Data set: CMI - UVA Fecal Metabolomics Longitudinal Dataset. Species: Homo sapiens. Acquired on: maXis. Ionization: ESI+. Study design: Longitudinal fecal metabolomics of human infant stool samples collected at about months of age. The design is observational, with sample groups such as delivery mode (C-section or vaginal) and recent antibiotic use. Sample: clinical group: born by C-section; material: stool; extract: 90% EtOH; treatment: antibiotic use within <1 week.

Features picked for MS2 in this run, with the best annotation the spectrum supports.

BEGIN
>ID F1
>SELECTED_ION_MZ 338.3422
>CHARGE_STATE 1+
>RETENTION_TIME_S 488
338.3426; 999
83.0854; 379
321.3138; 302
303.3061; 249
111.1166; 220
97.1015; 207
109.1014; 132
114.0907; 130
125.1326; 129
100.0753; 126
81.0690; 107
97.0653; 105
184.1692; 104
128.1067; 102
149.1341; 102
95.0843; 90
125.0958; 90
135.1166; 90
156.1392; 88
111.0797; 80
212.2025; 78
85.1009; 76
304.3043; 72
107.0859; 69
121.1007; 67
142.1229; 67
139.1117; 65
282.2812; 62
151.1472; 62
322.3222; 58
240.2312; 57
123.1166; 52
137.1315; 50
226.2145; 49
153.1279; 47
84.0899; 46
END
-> Ion C22H44NO+, likely [M+H]+ of C22H43NO; structure open. Likely class: Fatty Acyls.
Peak formulas, by exact mass: 338.3426 = C22H44NO+ (precursor); 240.2312 = C15H30NO+ (C7H14 lost); 184.1692 = C11H22NO+ (C11H22 lost); 153.1279 = C10H17O+ (C12H27N lost); 151.1472 = C11H19+ (C11H25NO lost); 142.1229 = C8H16NO+ (C14H28 lost); 139.1117 = C9H15O+ (C13H29N lost); 137.1315 = C10H17+; 135.1166 = C10H15+; 128.1067 = C7H14NO+; 125.1326 = C9H17+; 125.0958 = C8H13O+; 123.1166 = C9H15+; 121.1007 = C9H13+; 114.0907 = C6H12NO+; 111.1166 = C8H15+; 111.0797 = C7H11O+; 109.1014 = C8H13+; 107.0859 = C8H11+; 100.0753 = C5H10NO+; 97.1015 = C7H13+; 97.0653 = C6H9O+; 85.1009 = C6H13+; 83.0854 = C6H11+; 81.0690 = C6H9+

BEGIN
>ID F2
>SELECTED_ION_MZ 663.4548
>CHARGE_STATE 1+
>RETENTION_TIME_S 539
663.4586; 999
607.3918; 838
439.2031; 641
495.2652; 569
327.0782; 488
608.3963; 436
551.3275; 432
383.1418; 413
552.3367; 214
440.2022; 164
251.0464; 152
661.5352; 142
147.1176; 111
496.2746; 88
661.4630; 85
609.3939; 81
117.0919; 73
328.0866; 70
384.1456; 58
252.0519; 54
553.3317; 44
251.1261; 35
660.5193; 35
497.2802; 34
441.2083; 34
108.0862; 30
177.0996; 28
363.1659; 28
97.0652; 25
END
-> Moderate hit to Tris(2,4-di-tert-butylphenyl)phosphate, O(c1ccc(C(C)(C)C)cc1C(C)(C)C)P(=O)(Oc1ccc(C(C)(C)C)cc1C(C)(C)C)Oc1ccc(C(C)(C)C)cc1C(C)(C)C; C42H63O4P as [M+H]+. The formula is firmer than the structure. Class: Organic acids and derivatives / Organic phosphoric acids and derivatives.
Peak formulas, by exact mass: 663.4586 = C42H64O4P+ (precursor); 607.3918 = C38H56O4P+ (C4H8 lost); 552.3367 = C34H49O4P+•; 551.3275 = C34H48O4P+ (C8H16 lost); 496.2746 = C30H41O4P+•; 495.2652 = C30H40O4P+ (C12H24 lost); 439.2031 = C26H32O4P+; 327.0782 = C18H16O4P+

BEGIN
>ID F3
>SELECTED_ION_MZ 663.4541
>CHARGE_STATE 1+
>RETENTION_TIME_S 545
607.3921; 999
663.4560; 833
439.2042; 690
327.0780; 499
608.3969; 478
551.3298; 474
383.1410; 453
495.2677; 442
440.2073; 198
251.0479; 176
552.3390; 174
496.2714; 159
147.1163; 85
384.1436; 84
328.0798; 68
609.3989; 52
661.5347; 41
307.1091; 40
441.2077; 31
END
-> Level 2: Tris(2,4-di-tert-butylphenyl)phosphate | C42H63O4P | [M+H]+ | CC(C)(C)c1ccc(OP(=O)(Oc2ccc(C(C)(C)C)cc2C(C)(C)C)Oc2ccc(C(C)(C)C)cc2C(C)(C)C)c(C(C)(C)C)c1 A positional isomer or stereoisomer could give the same spectrum. (Organic acids and derivatives / Organic phosphoric acids and derivatives).
Peak formulas, by exact mass: 663.4560 = C42H64O4P+ (precursor); 607.3921 = C38H56O4P+ (C4H8 lost); 383.1410 = C22H24O4P+; 327.0780 = C18H16O4P+

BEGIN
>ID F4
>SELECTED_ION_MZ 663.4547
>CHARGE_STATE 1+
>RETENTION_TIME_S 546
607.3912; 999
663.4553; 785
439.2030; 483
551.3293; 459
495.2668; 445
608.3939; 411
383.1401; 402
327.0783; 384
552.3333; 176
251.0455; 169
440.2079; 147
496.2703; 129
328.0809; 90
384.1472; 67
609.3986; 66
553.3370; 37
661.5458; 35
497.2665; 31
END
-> [M+H]+ of Tris(2,4-di-tert-butylphenyl)phosphate (C42H63O4P); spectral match. CC(C)(C)c1ccc(OP(=O)(Oc2ccc(C(C)(C)C)cc2C(C)(C)C)Oc2ccc(C(C)(C)C)cc2C(C)(C)C)c(C(C)(C)C)c1 Isomers are not excluded. Belongs to Organic phosphoric acids and derivatives.
Peak formulas, by exact mass: 663.4553 = C42H64O4P+ (precursor); 607.3912 = C38H56O4P+ (C4H8 lost); 551.3293 = C34H48O4P+ (C8H16 lost); 495.2668 = C30H40O4P+ (C12H24 lost); 439.2030 = C26H32O4P+; 383.1401 = C22H24O4P+; 327.0783 = C18H16O4P+

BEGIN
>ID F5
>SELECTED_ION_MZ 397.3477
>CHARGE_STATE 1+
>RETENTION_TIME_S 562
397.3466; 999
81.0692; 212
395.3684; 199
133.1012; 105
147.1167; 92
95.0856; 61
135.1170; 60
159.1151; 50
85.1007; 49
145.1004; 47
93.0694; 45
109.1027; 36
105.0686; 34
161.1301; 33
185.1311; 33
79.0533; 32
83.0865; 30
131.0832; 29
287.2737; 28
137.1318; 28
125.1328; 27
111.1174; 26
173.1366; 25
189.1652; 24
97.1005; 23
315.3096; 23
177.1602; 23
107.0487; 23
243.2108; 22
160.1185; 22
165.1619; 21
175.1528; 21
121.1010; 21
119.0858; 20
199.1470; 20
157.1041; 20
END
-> Ion formula C28H45O+; adduct and structure open. Likely class: Steroids and steroid derivatives.
Possible structures for C28H44O [M+H]+ (probability): 0.25 ergosta-5,7,24(28)-trien-3beta-ol, C=C(CCC(C)C1CCC2C3=CC=C4CC(O)CCC4(C)C3CCC21C)C(C)C; 0.10 Ergosta-7,22-dien-3-one, CC(C)C(C)C=CC(C)C1CCC2C3=CCC4CC(=O)CCC4(C)C3CCC21C; 0.06 C#CC(C)CCCC(C)C1CCC2C3CC=C4CC(O)CCC4(C)C3CCC12C; 0.06 C=C(C)C(C)CCC(C)C1CCC2C3=CC=C4CC(O)CCC4(C)C3CCC21C; 0.05 Ergosterol, CC(C)C(C)C=CC(C)C1CCC2C3=CC=C4CC(O)CCC4(C)C3CCC21C; 0.48 not listed
Peak formulas, by exact mass: 397.3466 = C28H45O+ (precursor); 287.2737 = C21H35+ (C7H10O lost); 243.2108 = C18H27+ (C10H18O lost); 199.1470 = C15H19+ (C13H26O lost); 147.1167 = C11H15+; 145.1004 = C11H13+; 137.1318 = C10H17+; 135.1170 = C10H15+; 133.1012 = C10H13+; 125.1328 = C9H17+; 121.1010 = C9H13+; 119.0858 = C9H11+; 111.1174 = C8H15+; 107.0487 = C7H7O+; 97.1005 = C7H13+; 95.0856 = C7H11+; 93.0694 = C7H9+; 85.1007 = C6H13+; 81.0692 = C6H9+; 79.0533 = C6H7+
